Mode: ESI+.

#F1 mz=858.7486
msms = [(858.7501, 999, "C54H100NO6+ precursor"), (561.4865, 364, "C36H65O4+"), (599.5021, 200, "C39H67O4+"), (841.7262, 95, "C54H97O6+"), (559.4697, 35, "C36H63O4+"), (587.5005, 32, "C38H67O4+"), (573.4852, 32, "C37H65O4+"), (601.5164, 27, "C39H69O4+"), (563.5018, 27, "C36H67O4+"), (585.4865, 20, "C38H65O4+"), (575.5007, 14), (823.7108, 8), (263.2355, 8), (855.9949, 7)]
ID: [M+NH4]+ of TG 51:4, C54H96O6 (rule-based lipid annotation). tR 10.1 min.

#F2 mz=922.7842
msms = [(922.7788, 999, "C59H104NO6+ precursor"), (601.5157, 539, "C39H69O4+"), (905.7554, 329, "C59H101O6+"), (625.5170, 286, "C41H69O4+"), (623.5015, 205, "C41H67O4+"), (903.7332, 159), (575.5019, 140, "C37H67O4+"), (649.5174, 120, "C43H69O4+"), (599.5020, 86, "C39H67O4+"), (887.7607, 48), (287.2367, 46, "C20H31O+"), (337.2740, 40, "C21H37O3+"), (339.2895, 40, "C21H39O3+"), (603.5314, 30, "C39H71O4+"), (919.8234, 28), (269.2262, 28, "C20H29+"), (313.2537, 24, "C22H33O+"), (203.1790, 22, "C15H23+")]
ID: Level 3: TG 56:7 | C59H100O6 | [M+NH4]+. tR 10.2 min.

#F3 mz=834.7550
msms = [(834.7521, 999, "C52H100NO6+ precursor"), (561.4861, 227, "C36H65O4+"), (537.4862, 205, "C34H65O4+"), (575.5013, 170, "C37H67O4+"), (577.5176, 121, "C37H69O4+"), (535.4702, 120, "C34H63O4+"), (563.5024, 64, "C36H67O4+"), (549.4849, 52, "C35H65O4+"), (589.5156, 49, "C38H69O4+"), (547.4693, 38, "C35H63O4+"), (817.7247, 11, "C52H97O6+"), (313.2740, 10, "C19H37O3+"), (591.5308, 9, "C38H71O4+"), (603.5316, 9), (339.2892, 7), (551.5008, 6), (263.2375, 5), (184.0742, 5)]
ID: Level 3: TG 49:2 | C52H96O6 | [M+NH4]+. tR 10.3 min.

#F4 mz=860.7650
msms = [(860.7681, 999, "C54H102NO6+ precursor"), (563.5031, 215, "C36H67O4+"), (561.4873, 159, "C36H65O4+"), (601.5184, 124, "C39H69O4+"), (587.5028, 115, "C38H67O4+"), (575.5027, 95, "C37H67O4+"), (603.5336, 58, "C39H71O4+"), (843.7411, 32, "C54H99O6+"), (589.5172, 30, "C38H69O4+"), (573.4867, 25, "C37H65O4+"), (842.8296, 20), (565.5173, 15, "C36H69O4+"), (577.5153, 12, "C37H69O4+"), (339.2892, 7), (858.0090, 7), (263.2366, 6), (825.7313, 6)]
ID: Level 3: TG 51:3 | C54H98O6 | [M+NH4]+. tR 10.4 min.

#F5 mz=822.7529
msms = [(822.7506, 999, "C51H100NO6+ precursor"), (549.4861, 441, "C35H65O4+"), (523.4703, 326, "C33H63O4+"), (577.5172, 253, "C37H69O4+"), (551.5007, 76, "C35H67O4+"), (521.4535, 15)]
ID: triacylglycerol; TG 48:1; C51H96O6; [M+NH4]+. Sum composition; the individual chains are not resolved. tR 10.4 min.

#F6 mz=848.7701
msms = [(575.4986, 999), (848.7621, 984, "C53H102NO6+ precursor"), (551.4991, 801, "C35H67O4+"), (549.4839, 672, "C35H65O4+"), (577.5145, 384, "C37H69O4+"), (603.5320, 278, "C39H71O4+"), (831.7393, 57, "C53H99O6+"), (547.4694, 50, "C35H63O4+"), (846.0481, 38), (263.2366, 37), (823.7541, 34), (313.2729, 31), (239.2364, 25), (573.6609, 21)]
ID: triacylglycerol; TG 50:2; C53H98O6; [M+NH4]+. Sum composition; the individual chains are not resolved. tR 10.4 min.

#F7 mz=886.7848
msms = [(886.7822, 999, "C56H104NO6+ precursor"), (589.5169, 258, "C38H69O4+"), (599.5011, 127, "C39H67O4+"), (576.5043, 115), (587.5006, 113, "C38H67O4+"), (601.5160, 90, "C39H69O4+"), (849.7690, 75), (869.7546, 70, "C56H101O6+"), (575.4999, 64, "C37H67O4+"), (868.8427, 60), (552.5037, 52), (591.5314, 37, "C38H71O4+"), (550.4886, 33), (551.4993, 30, "C35H67O4+"), (578.5190, 18), (549.4851, 17, "C35H65O4+"), (577.5141, 15), (604.5331, 14, "C38H70NO4+")]
ID: [M+NH4]+ of TG 53:4, C56H100O6 (rule-based lipid annotation). tR 10.4 min.

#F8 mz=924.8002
msms = [(924.7978, 999, "C59H106NO6+ precursor"), (603.5345, 349, "C39H71O4+"), (907.7742, 110, "C59H103O6+"), (625.5186, 108, "C41H69O4+"), (627.5343, 71, "C41H71O4+"), (614.8951, 65), (613.8912, 65), (623.5032, 62, "C41H67O4+"), (577.5186, 48, "C37H69O4+"), (919.3547, 43), (651.5336, 32, "C43H71O4+"), (601.5191, 31, "C39H69O4+"), (287.2375, 27, "C20H31O+"), (339.2897, 17, "C21H39O3+"), (269.2268, 17, "C20H29+"), (605.5474, 16, "C39H73O4+"), (203.1794, 14, "C15H23+"), (341.3050, 13)]
ID: Lipid: TG 56:6 (C59H102O6, [M+NH4]+). Sum composition; the individual chains are not resolved. tR 10.5 min.

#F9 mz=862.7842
msms = [(862.7835, 999, "C54H104NO6+ precursor"), (563.5032, 266, "C36H67O4+"), (589.5192, 230, "C38H69O4+"), (575.5034, 118, "C37H67O4+"), (565.5188, 115, "C36H69O4+"), (577.5185, 108, "C37H69O4+"), (603.5341, 83, "C39H71O4+"), (369.3520, 69, "C27H45+"), (714.6166, 31), (591.5331, 20, "C38H71O4+"), (561.4880, 16, "C36H65O4+"), (845.7557, 11, "C54H101O6+"), (860.0215, 8)]
ID: triacylglycerol; TG 51:2; C54H100O6; [M+NH4]+. tR 10.5 min.

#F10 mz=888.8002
msms = [(888.7996, 999, "C56H106NO6+ precursor"), (589.5183, 311, "C38H69O4+"), (601.5185, 236, "C39H69O4+"), (591.5336, 234, "C38H71O4+"), (603.5334, 63, "C39H71O4+"), (871.7728, 34, "C56H103O6+"), (615.5323, 25, "C40H71O4+"), (870.8624, 23), (575.5025, 18, "C37H67O4+"), (587.5009, 17, "C38H67O4+"), (716.6258, 9), (370.3543, 7), (885.9510, 7), (263.2361, 6), (369.3509, 6)]
ID: Level 3: TG 53:3 | C56H102O6 | [M+NH4]+. Sum composition; the individual chains are not resolved. tR 10.6 min.

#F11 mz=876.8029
msms = [(577.5130, 999), (603.5282, 903), (876.7916, 724, "C55H106NO6+ precursor"), (575.4999, 202, "C37H67O4+"), (859.7694, 200, "C55H103O6+"), (578.5289, 139), (579.0824, 114), (579.5252, 105), (579.2698, 99), (265.2517, 86, "C18H33O+"), (605.5336, 83), (873.9883, 79), (605.1360, 73), (578.9221, 50), (578.8832, 45), (339.2881, 42, "C21H39O3+"), (604.5604, 40), (575.6721, 37)]
ID: [M+NH4]+ of TG 52:2, C55H102O6 (rule-based lipid annotation). Sum composition; the individual chains are not resolved. tR 10.6 min.

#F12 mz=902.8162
msms = [(603.5302, 999, "C39H71O4+"), (902.8102, 846, "C57H108NO6+ precursor"), (601.5148, 699, "C39H69O4+"), (605.5448, 583), (885.7870, 324, "C57H105O6+"), (629.5485, 122, "C41H73O4+"), (577.5162, 80, "C37H69O4+"), (605.1372, 72), (899.9222, 66), (604.5640, 54, "C39H74NO3+"), (575.5018, 54, "C37H67O4+"), (265.2520, 51, "C18H33O+"), (339.2888, 44, "C21H39O3+"), (263.2364, 43, "C18H31O+"), (867.7762, 42, "C57H103O5+"), (605.3284, 38), (604.9334, 29), (850.7798, 24)]
ID: Lipid: TG 54:3 (C57H104O6, [M+NH4]+). Only the total of carbons and double bonds is known. tR 10.7 min.

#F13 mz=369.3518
msms = [(369.3509, 999, "C27H45+ precursor"), (161.1323, 146, "C12H17+"), (147.1167, 139, "C11H15+"), (135.1168, 76, "C10H15+"), (175.1477, 63, "C13H19+"), (149.1321, 51, "C11H17+"), (243.2102, 47, "C18H27+"), (215.1790, 46, "C16H23+"), (133.1010, 41, "C10H13+"), (259.2414, 40, "C19H31+"), (95.0863, 35, "C7H11+"), (257.2260, 33, "C19H29+"), (109.1016, 33, "C8H13+"), (189.1633, 33, "C14H21+"), (119.0855, 32, "C9H11+"), (287.2727, 32, "C21H35+"), (81.0712, 31), (203.1791, 30, "C15H23+")]
ID: Composition C27H45+; not identified further. Likely class: Steroids and steroid derivatives. tR 10.8 min.

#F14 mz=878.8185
msms = [(878.8122, 999, "C55H108NO6+ precursor"), (605.5484, 504, "C39H73O4+"), (577.5173, 477, "C37H69O4+"), (579.5322, 444, "C37H71O4+")]
ID: Lipid: TG 52:1 (C55H104O6, [M+NH4]+). tR 10.9 min.

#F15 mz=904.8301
msms = [(904.8292, 999, "C57H110NO6+ precursor"), (605.5485, 692, "C39H73O4+"), (603.5339, 536, "C39H71O4+"), (579.5312, 92, "C37H71O4+"), (607.5638, 58, "C39H75O4+"), (631.5659, 37, "C41H75O4+"), (577.5182, 27), (887.8041, 22)]
ID: Lipid: TG 54:2 (C57H106O6, [M+NH4]+). Only the total of carbons and double bonds is known. tR 10.9 min.

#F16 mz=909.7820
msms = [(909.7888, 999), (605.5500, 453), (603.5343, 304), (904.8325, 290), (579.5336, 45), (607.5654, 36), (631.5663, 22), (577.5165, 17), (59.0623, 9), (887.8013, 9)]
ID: Best ion formula, uncertain: C57H106NaO6+. tR 10.9 min.

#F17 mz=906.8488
msms = [(906.8456, 999, "C57H112NO6+ precursor"), (605.5491, 506, "C39H73O4+"), (607.5643, 250, "C39H75O4+"), (633.5795, 40, "C41H77O4+"), (577.5176, 34, "C37H69O4+"), (579.5327, 27, "C37H71O4+")]
ID: [M+NH4]+ of TG 54:1, C57H108O6 (rule-based lipid annotation). Only the total of carbons and double bonds is known. tR 11.1 min.

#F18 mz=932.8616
msms = [(932.8635, 999, "C59H114NO6+ precursor"), (633.5804, 202, "C41H77O4+"), (603.5333, 113, "C39H71O4+"), (635.5963, 88, "C41H79O4+"), (659.5963, 84, "C43H79O4+"), (631.5645, 84, "C41H75O4+"), (575.5018, 66, "C37H67O4+"), (605.5486, 47, "C39H73O4+"), (577.5178, 16, "C37H69O4+"), (915.8348, 8, "C59H111O6+"), (929.8729, 7), (661.6098, 6)]
ID: [M+NH4]+ of TG 56:2, C59H110O6 (rule-based lipid annotation). tR 11.2 min.

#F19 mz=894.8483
msms = [(894.8468, 999, "C56H112NO6+ precursor"), (607.5654, 639, "C39H75O4+"), (758.5677, 390), (579.5332, 298, "C37H71O4+"), (184.0728, 38), (593.5497, 18)]
ID: [M+NH4]+ of TG 53:0, C56H108O6 (rule-based lipid annotation). Only the total of carbons and double bonds is known. tR 11.2 min.

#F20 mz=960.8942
msms = [(960.8912, 999, "C61H118NO6+ precursor"), (760.5797, 364), (661.6098, 181, "C43H81O4+"), (369.3512, 181, "C27H45+"), (603.5315, 147, "C39H71O4+"), (663.6270, 95, "C43H83O4+"), (687.6248, 84, "C45H83O4+"), (659.5940, 70, "C43H79O4+"), (184.0728, 68), (575.5027, 68, "C37H67O4+"), (492.4037, 47, "C30H54NO4+"), (670.6484, 34, "C45H84NO2+"), (391.2845, 19, "C24H39O4+"), (577.5150, 18, "C37H69O4+"), (689.6426, 14), (263.2363, 10)]
ID: Level 3: TG 58:2 | C61H114O6 | [M+NH4]+. Only the total of carbons and double bonds is known. tR 11.4 min.

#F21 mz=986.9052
msms = [(986.9089, 999, "C63H120NO6+ precursor"), (810.5986, 564), (687.6265, 210, "C45H83O4+"), (689.6434, 194, "C45H85O4+"), (601.5155, 188, "C39H69O4+"), (383.3300, 182, "C27H43O+"), (184.0730, 76), (969.8807, 24, "C63H117O6+"), (603.5340, 23, "C39H71O4+"), (713.6420, 17)]
ID: [M+NH4]+ of TG 60:3, C63H116O6 (rule-based lipid annotation). tR 11.5 min.

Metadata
Sample origin: Homo sapiens
Material: plasma
Data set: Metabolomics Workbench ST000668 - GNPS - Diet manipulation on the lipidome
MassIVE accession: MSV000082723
